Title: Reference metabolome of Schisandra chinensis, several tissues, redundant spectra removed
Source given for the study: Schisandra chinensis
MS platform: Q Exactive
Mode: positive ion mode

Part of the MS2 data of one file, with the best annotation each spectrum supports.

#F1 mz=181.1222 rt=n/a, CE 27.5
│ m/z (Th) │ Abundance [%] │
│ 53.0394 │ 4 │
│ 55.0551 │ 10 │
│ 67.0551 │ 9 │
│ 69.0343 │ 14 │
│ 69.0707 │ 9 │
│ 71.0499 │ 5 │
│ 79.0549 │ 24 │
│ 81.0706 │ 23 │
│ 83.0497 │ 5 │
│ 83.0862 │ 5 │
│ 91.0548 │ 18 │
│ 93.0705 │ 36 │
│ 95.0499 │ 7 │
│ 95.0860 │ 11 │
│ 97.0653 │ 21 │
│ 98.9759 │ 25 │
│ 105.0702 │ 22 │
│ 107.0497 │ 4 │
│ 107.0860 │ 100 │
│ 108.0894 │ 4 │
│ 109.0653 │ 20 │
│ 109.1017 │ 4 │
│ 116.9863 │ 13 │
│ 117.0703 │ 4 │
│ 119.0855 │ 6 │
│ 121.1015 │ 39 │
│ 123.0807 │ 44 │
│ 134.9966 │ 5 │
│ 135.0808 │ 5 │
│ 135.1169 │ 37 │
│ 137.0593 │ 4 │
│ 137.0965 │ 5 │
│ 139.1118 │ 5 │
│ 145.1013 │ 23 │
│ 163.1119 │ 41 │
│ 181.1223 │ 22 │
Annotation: The ion is C11H17O2+. Estimated probability 1.00.
Annotated peaks: 181.1223 precursor; 163.1119 C11H15O+ (loss of H2O); 145.1013 C11H13+ (loss of 2 H2O); 139.1118 C9H15O+ (loss of C2H2O); 137.0965 C9H13O+ (loss of C2H4O); 137.0593 C8H9O2+ (loss of C3H8); 135.1169 C10H15+ (loss of CH2O2); 135.0808 C9H11O+ (loss of C2H6O); 123.0807 C8H11O+ (loss of C3H6O); 121.1015 C9H13+ (loss of C2H4O2); 119.0855 C9H11+ (loss of C2H6O2); 117.0703 C9H9+ (loss of C2H8O2); 109.0653 C7H9O+ (loss of C4H8O); 107.0860 C8H11+ (loss of C3H6O2); 105.0702 C8H9+ (loss of C3H8O2); 97.0653 C6H9O+ (loss of C5H8O); 95.0860 C7H11+ (loss of C4H6O2); 95.0499 C6H7O+ (loss of C5H10O); 93.0705 C7H9+ (loss of C4H8O2); 91.0548 C7H7+ (loss of C4H10O2); 83.0862 C6H11+ (loss of C5H6O2); 83.0497 C5H7O+ (loss of C6H10O); 81.0706 C6H9+; 79.0549 C6H7+; 71.0499 C4H7O+; 69.0707 C5H9+; 69.0343 C4H5O+; 67.0551 C5H7+; 55.0551 C4H7+

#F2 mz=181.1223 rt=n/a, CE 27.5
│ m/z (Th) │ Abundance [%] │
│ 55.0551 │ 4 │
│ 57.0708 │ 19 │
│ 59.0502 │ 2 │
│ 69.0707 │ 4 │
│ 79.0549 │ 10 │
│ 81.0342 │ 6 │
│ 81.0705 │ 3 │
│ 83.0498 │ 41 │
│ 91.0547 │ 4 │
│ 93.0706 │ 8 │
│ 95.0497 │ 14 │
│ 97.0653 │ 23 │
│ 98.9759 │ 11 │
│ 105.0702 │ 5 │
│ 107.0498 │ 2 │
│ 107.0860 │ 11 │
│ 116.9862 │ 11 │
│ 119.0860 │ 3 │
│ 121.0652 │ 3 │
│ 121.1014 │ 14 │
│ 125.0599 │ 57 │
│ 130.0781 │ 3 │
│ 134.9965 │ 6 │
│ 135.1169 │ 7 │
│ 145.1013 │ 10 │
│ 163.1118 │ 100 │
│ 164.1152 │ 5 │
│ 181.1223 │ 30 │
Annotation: C11H17O2+; most likely C11H16O2 as [M+H]+. No structure assigned. Estimated probability 0.96.
Annotated peaks: 181.1223 precursor; 163.1118 C11H15O+ (loss of H2O); 145.1013 C11H13+ (loss of 2 H2O); 135.1169 C10H15+ (loss of CH2O2); 125.0599 C7H9O2+ (loss of C4H8); 121.1014 C9H13+ (loss of C2H4O2); 107.0860 C8H11+ (loss of C3H6O2); 105.0702 C8H9+ (loss of C3H8O2); 97.0653 C6H9O+ (loss of C5H8O); 95.0497 C6H7O+ (loss of C5H10O); 93.0706 C7H9+ (loss of C4H8O2); 91.0547 C7H7+ (loss of C4H10O2); 83.0498 C5H7O+ (loss of C6H10O); 81.0342 C5H5O+; 79.0549 C6H7+; 57.0708 C4H9+

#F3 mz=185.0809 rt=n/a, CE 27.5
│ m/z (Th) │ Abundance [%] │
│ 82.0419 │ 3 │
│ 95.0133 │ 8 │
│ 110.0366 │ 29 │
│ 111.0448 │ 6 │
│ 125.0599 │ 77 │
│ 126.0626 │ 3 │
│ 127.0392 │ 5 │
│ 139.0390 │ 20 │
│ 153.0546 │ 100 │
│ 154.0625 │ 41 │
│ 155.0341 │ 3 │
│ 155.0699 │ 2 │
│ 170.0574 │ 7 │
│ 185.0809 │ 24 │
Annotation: [M+H]+, C9H12O4, COc1cc(O)cc(OC)c1OC, 3,4,5-Trimethoxyphenol [level 2]. (Benzenoids > Phenols).
Annotated peaks: 185.0809 precursor; 155.0699 C8H11O3+ (loss of CH2O); 155.0341 C7H7O4+ (loss of C2H6); 154.0625 C8H10O3+•; 153.0546 C8H9O3+ (loss of CH4O); 139.0390 C7H7O3+ (loss of C2H6O); 127.0392 C6H7O3+ (loss of C3H6O); 125.0599 C7H9O2+ (loss of C2H4O2); 111.0448 C6H7O2+ (loss of C3H6O2); 110.0366 C6H6O2+•; 95.0133 C5H3O2+ (loss of C4H10O2)

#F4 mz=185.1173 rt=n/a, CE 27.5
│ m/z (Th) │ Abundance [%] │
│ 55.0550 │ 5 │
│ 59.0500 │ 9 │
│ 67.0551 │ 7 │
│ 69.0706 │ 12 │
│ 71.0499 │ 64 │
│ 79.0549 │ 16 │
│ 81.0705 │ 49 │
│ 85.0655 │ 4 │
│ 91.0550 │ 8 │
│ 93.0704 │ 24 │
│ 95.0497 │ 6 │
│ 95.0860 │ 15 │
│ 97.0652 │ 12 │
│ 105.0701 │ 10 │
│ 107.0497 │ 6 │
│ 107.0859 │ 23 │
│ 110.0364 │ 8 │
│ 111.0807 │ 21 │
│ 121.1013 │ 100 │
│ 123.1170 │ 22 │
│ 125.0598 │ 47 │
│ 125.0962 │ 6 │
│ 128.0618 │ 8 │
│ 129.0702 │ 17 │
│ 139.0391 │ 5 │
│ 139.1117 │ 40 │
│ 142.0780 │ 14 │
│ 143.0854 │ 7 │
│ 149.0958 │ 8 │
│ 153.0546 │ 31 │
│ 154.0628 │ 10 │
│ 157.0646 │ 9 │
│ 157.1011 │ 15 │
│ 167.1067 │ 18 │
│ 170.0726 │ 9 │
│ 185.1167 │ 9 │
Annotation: C10H17O3+; most likely C10H16O3 as [M+H]+. No structure assigned. Estimated probability 0.90.
Annotated peaks: 185.1167 precursor; 167.1067 C10H15O2+ (loss of H2O); 149.0958 C10H13O+ (loss of 2 H2O); 139.1117 C9H15O+ (loss of CH2O2); 125.0962 C8H13O+ (loss of C2H4O2); 125.0598 C7H9O2+ (loss of C3H8O); 123.1170 C9H15+ (loss of CH2O3); 121.1013 C9H13+ (loss of CH2O2 + H2O); 111.0807 C7H11O+ (loss of C3H6O2); 107.0859 C8H11+ (loss of C2H6O3); 107.0497 C7H7O+ (loss of C3H10O2); 105.0701 C8H9+ (loss of C2H8O3); 97.0652 C6H9O+ (loss of C4H8O2); 95.0860 C7H11+ (loss of C3H6O3); 95.0497 C6H7O+ (loss of C4H10O2); 93.0704 C7H9+ (loss of C3H8O3); 91.0550 C7H7+ (loss of C3H10O3); 85.0655 C5H9O+; 81.0705 C6H9+; 79.0549 C6H7+; 71.0499 C4H7O+; 69.0706 C5H9+; 67.0551 C5H7+; 59.0500 C3H7O+; 55.0550 C4H7+

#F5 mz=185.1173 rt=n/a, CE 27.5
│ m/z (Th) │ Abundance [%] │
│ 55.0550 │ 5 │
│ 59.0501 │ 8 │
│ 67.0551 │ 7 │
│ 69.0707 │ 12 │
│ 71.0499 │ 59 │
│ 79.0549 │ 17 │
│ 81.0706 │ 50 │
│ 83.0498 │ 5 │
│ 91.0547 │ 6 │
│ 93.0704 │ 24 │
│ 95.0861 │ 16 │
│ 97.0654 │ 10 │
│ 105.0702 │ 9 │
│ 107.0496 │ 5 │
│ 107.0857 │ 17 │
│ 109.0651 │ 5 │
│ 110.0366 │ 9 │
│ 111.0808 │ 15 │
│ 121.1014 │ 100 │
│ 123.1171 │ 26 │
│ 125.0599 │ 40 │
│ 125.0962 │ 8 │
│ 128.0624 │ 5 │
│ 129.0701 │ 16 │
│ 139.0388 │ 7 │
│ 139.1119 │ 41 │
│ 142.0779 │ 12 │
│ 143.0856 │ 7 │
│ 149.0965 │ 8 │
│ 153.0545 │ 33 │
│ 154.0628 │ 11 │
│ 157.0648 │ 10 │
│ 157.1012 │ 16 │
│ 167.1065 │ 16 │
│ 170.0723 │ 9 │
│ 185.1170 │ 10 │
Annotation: C10H17O3+; most likely C10H16O3 as [M+H]+. No structure assigned. Estimated probability 0.91.
Annotated peaks: 185.1170 precursor; 167.1065 C10H15O2+ (loss of H2O); 149.0965 C10H13O+ (loss of 2 H2O); 139.1119 C9H15O+ (loss of CH2O2); 125.0962 C8H13O+ (loss of C2H4O2); 125.0599 C7H9O2+ (loss of C3H8O); 123.1171 C9H15+ (loss of CH2O3); 121.1014 C9H13+ (loss of CH2O2 + H2O); 111.0808 C7H11O+ (loss of C3H6O2); 109.0651 C7H9O+ (loss of C3H8O2); 107.0857 C8H11+ (loss of C2H6O3); 107.0496 C7H7O+ (loss of C3H10O2); 105.0702 C8H9+ (loss of C2H8O3); 97.0654 C6H9O+ (loss of C4H8O2); 95.0861 C7H11+ (loss of C3H6O3); 93.0704 C7H9+ (loss of C3H8O3); 91.0547 C7H7+ (loss of C3H10O3); 83.0498 C5H7O+; 81.0706 C6H9+; 79.0549 C6H7+; 71.0499 C4H7O+; 69.0707 C5H9+; 67.0551 C5H7+; 59.0501 C3H7O+; 55.0550 C4H7+

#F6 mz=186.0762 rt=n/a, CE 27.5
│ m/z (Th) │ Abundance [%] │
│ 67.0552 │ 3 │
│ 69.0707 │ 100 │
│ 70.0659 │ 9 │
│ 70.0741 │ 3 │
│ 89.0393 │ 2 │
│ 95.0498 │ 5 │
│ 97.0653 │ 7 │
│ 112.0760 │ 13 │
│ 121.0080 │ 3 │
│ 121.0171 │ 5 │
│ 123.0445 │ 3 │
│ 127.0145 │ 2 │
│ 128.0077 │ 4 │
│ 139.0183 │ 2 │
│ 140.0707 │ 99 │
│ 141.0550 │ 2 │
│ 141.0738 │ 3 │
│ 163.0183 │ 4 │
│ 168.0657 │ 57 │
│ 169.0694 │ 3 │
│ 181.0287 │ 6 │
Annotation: The ion is C8H12NO4+. Estimated probability 1.00.
Annotated peaks: 168.0657 C8H10NO3+ (loss of H2O); 140.0707 C7H10NO2+ (loss of CH2O2); 112.0760 C6H10NO+ (loss of C2H2O3); 97.0653 C6H9O+ (loss of C2H3NO3); 95.0498 C6H7O+ (loss of C2H5NO3); 70.0659 C4H8N+; 69.0707 C5H9+

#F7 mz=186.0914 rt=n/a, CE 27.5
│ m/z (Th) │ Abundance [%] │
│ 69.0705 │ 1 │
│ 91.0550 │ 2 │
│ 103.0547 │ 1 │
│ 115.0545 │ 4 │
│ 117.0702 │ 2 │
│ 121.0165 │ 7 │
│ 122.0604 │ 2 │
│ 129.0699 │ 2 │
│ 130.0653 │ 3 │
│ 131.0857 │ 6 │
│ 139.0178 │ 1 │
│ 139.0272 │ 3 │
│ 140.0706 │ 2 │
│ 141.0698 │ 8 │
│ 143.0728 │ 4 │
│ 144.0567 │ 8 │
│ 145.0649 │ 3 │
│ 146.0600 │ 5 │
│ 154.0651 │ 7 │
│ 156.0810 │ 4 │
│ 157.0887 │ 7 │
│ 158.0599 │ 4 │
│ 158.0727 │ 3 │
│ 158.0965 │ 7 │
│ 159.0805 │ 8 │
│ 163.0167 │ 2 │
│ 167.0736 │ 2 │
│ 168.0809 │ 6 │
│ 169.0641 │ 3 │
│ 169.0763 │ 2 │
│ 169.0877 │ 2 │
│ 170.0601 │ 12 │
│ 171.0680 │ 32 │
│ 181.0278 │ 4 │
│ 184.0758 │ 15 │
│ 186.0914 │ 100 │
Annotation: Ion C12H12NO+; neutral C12H11NO, RDBE 8; structure open.
Annotated peaks: 186.0914 precursor; 171.0680 C11H9NO+•; 170.0601 C11H8NO+ (loss of CH4); 169.0641 C12H9O+ (loss of NH3); 168.0809 C12H10N+ (loss of H2O); 159.0805 C11H11O+ (loss of HCN); 158.0965 C11H12N+ (loss of CO); 158.0599 C10H8NO+ (loss of C2H4); 157.0887 C11H11N+•; 156.0810 C11H10N+ (loss of CH2O); 154.0651 C11H8N+ (loss of CH4O); 146.0600 C9H8NO+ (loss of C3H4); 145.0649 C10H9O+ (loss of C2H3N); 144.0567 C10H8O+•; 143.0728 C10H9N+•; 141.0698 C11H9+ (loss of CH3NO); 131.0857 C10H11+ (loss of C2HNO); 130.0653 C9H8N+ (loss of C3H4O); 129.0699 C10H9+ (loss of C2H3NO); 122.0604 C7H8NO+ (loss of C5H4); 117.0702 C9H9+ (loss of C3H3NO); 115.0545 C9H7+ (loss of C3H5NO); 103.0547 C8H7+ (loss of C4H5NO); 91.0550 C7H7+ (loss of C5H5NO)

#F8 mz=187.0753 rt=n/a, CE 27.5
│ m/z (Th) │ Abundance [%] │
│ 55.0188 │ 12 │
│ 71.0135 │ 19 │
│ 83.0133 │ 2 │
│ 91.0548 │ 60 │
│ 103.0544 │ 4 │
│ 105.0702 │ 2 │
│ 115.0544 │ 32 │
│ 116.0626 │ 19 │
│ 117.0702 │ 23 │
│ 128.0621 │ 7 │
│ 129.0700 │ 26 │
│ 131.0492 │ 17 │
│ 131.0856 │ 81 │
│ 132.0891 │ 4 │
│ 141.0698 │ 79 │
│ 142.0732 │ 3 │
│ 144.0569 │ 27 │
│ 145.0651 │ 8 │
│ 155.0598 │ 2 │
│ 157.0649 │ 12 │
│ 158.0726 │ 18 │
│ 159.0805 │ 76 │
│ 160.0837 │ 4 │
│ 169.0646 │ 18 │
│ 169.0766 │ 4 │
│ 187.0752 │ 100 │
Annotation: The ion is C12H11O2+. Estimated probability 1.00.
Annotated peaks: 187.0752 precursor; 169.0646 C12H9O+ (loss of H2O); 159.0805 C11H11O+ (loss of CO); 158.0726 C11H10O+•; 157.0649 C11H9O+ (loss of CH2O); 145.0651 C10H9O+ (loss of C2H2O); 144.0569 C10H8O+•; 141.0698 C11H9+ (loss of CH2O2); 131.0856 C10H11+ (loss of C2O2); 131.0492 C9H7O+ (loss of C3H4O); 129.0700 C10H9+ (loss of C2H2O2); 117.0702 C9H9+ (loss of C3H2O2); 116.0626 C9H8+•; 115.0544 C9H7+ (loss of C3H4O2); 103.0544 C8H7+ (loss of C4H4O2); 91.0548 C7H7+ (loss of C5H4O2); 71.0135 C3H3O2+; 55.0188 C3H3O+

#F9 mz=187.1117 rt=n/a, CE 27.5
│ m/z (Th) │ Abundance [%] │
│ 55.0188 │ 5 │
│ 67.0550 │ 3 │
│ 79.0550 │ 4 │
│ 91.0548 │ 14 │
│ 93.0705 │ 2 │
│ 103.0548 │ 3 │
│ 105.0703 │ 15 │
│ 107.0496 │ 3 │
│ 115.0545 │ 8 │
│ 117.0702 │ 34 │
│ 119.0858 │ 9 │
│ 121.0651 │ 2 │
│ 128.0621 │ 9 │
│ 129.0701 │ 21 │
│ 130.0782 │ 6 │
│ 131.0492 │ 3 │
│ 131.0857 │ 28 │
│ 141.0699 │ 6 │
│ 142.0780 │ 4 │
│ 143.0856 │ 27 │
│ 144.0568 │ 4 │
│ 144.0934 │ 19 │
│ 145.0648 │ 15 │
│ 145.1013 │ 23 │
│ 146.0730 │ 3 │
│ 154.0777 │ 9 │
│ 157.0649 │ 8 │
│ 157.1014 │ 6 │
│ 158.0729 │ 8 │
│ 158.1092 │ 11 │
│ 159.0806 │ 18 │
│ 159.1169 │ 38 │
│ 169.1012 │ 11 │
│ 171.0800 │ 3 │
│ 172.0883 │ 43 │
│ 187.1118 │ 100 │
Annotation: The ion is C13H15O+. Estimated probability 0.98.
Annotated peaks: 187.1118 precursor; 172.0883 C12H12O+•; 171.0800 C12H11O+ (loss of CH4); 169.1012 C13H13+ (loss of H2O); 159.1169 C12H15+ (loss of CO); 159.0806 C11H11O+ (loss of C2H4); 158.1092 C12H14+•; 158.0729 C11H10O+•; 157.1014 C12H13+ (loss of CH2O); 157.0649 C11H9O+ (loss of C2H6); 154.0777 C12H10+•; 145.1013 C11H13+ (loss of C2H2O); 145.0648 C10H9O+ (loss of C3H6); 144.0934 C11H12+•; 143.0856 C11H11+ (loss of C2H4O); 142.0780 C11H10+•; 141.0699 C11H9+ (loss of C2H6O); 131.0857 C10H11+ (loss of C3H4O); 131.0492 C9H7O+ (loss of C4H8); 130.0782 C10H10+•; 129.0701 C10H9+ (loss of C3H6O); 128.0621 C10H8+•; 121.0651 C8H9O+ (loss of C5H6); 119.0858 C9H11+ (loss of C4H4O); 117.0702 C9H9+ (loss of C4H6O); 115.0545 C9H7+ (loss of C4H8O); 107.0496 C7H7O+ (loss of C6H8); 105.0703 C8H9+ (loss of C5H6O); 103.0548 C8H7+ (loss of C5H8O); 93.0705 C7H9+ (loss of C6H6O); 91.0548 C7H7+ (loss of C6H8O); 79.0550 C6H7+; 67.0550 C5H7+; 55.0188 C3H3O+

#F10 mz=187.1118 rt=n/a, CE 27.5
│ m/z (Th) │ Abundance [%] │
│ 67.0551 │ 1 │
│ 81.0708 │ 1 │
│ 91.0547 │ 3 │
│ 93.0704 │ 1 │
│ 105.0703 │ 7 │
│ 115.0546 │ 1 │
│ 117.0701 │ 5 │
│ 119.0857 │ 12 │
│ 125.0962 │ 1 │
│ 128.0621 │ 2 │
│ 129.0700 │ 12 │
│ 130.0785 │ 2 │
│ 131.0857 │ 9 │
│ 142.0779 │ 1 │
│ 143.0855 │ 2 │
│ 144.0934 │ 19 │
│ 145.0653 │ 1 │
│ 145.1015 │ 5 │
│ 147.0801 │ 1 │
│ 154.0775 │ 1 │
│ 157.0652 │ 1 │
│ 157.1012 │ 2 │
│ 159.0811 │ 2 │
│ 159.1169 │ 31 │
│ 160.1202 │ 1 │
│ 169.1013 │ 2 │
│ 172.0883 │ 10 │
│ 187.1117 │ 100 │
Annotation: The ion is C13H15O+. Estimated probability 0.99.
Annotated peaks: 187.1117 precursor; 172.0883 C12H12O+•; 169.1013 C13H13+ (loss of H2O); 159.1169 C12H15+ (loss of CO); 159.0811 C11H11O+ (loss of C2H4); 157.1012 C12H13+ (loss of CH2O); 157.0652 C11H9O+ (loss of C2H6); 145.1015 C11H13+ (loss of C2H2O); 144.0934 C11H12+•; 143.0855 C11H11+ (loss of C2H4O); 131.0857 C10H11+ (loss of C3H4O); 129.0700 C10H9+ (loss of C3H6O); 119.0857 C9H11+ (loss of C4H4O); 117.0701 C9H9+ (loss of C4H6O); 105.0703 C8H9+ (loss of C5H6O); 91.0547 C7H7+ (loss of C6H8O)

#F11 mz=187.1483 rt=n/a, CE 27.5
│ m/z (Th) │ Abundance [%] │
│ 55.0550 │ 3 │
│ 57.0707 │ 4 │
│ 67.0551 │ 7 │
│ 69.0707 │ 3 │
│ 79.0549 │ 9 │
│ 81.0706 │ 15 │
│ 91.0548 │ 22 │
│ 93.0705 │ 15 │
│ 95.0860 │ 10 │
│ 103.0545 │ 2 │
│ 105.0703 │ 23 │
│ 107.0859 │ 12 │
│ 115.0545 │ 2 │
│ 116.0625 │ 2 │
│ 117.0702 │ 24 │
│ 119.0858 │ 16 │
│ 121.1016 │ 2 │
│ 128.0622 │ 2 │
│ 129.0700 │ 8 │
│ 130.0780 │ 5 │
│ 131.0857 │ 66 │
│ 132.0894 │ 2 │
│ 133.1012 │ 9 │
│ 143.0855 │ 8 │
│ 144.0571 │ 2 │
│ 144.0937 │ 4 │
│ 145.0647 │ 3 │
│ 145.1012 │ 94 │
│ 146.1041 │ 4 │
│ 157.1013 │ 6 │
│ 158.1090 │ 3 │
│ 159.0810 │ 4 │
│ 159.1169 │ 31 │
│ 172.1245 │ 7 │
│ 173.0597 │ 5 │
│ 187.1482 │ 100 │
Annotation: The ion is C14H19+. Estimated probability 1.00.
Annotated peaks: 187.1482 precursor; 159.1169 C12H15+ (loss of C2H4); 157.1013 C12H13+ (loss of C2H6); 145.1012 C11H13+ (loss of C3H6); 143.0855 C11H11+ (loss of C3H8); 133.1012 C10H13+ (loss of C4H6); 131.0857 C10H11+ (loss of C4H8); 129.0700 C10H9+ (loss of C4H10); 119.0858 C9H11+ (loss of C5H8); 117.0702 C9H9+ (loss of C5H10); 107.0859 C8H11+ (loss of C6H8); 105.0703 C8H9+ (loss of C6H10); 95.0860 C7H11+ (loss of C7H8); 93.0705 C7H9+ (loss of C7H10); 91.0548 C7H7+ (loss of C7H12); 81.0706 C6H9+; 79.0549 C6H7+; 67.0551 C5H7+; 57.0707 C4H9+

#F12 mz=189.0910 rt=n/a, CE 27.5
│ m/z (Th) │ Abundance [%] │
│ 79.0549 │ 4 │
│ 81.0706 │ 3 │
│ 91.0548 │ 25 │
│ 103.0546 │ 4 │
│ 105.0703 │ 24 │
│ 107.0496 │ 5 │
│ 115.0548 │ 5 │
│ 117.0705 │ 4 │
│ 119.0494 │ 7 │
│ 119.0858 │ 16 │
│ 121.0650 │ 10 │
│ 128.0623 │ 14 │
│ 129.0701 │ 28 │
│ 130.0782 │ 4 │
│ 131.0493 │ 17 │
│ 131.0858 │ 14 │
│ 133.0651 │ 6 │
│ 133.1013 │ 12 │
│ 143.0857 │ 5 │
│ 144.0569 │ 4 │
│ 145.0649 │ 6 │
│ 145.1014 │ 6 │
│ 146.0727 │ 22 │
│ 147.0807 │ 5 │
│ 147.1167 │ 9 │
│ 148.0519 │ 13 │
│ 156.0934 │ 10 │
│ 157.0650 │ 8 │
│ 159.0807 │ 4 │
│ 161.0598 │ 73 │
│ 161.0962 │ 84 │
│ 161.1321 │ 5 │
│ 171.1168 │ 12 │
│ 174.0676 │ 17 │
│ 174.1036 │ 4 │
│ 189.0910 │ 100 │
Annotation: The ion is C12H13O2+. Estimated probability 1.00.
Annotated peaks: 189.0910 precursor; 174.0676 C11H10O2+•; 161.0962 C11H13O+ (loss of CO); 161.0598 C10H9O2+ (loss of C2H4); 159.0807 C11H11O+ (loss of CH2O); 157.0650 C11H9O+ (loss of CH4O); 148.0519 C9H8O2+•; 147.0807 C10H11O+ (loss of C2H2O); 146.0727 C10H10O+•; 145.1014 C11H13+ (loss of CO2); 145.0649 C10H9O+ (loss of C2H4O); 143.0857 C11H11+ (loss of CH2O2); 133.1013 C10H13+ (loss of C2O2); 133.0651 C9H9O+ (loss of C3H4O); 131.0858 C10H11+ (loss of C2H2O2); 131.0493 C9H7O+ (loss of C3H6O); 129.0701 C10H9+ (loss of C2H4O2); 128.0623 C10H8+•; 121.0650 C8H9O+ (loss of C4H4O); 119.0858 C9H11+ (loss of C3H2O2); 119.0494 C8H7O+ (loss of C4H6O); 117.0705 C9H9+ (loss of C3H4O2); 115.0548 C9H7+ (loss of C3H6O2); 107.0496 C7H7O+ (loss of C5H6O); 105.0703 C8H9+ (loss of C4H4O2); 103.0546 C8H7+ (loss of C4H6O2); 91.0548 C7H7+ (loss of C5H6O2); 79.0549 C6H7+
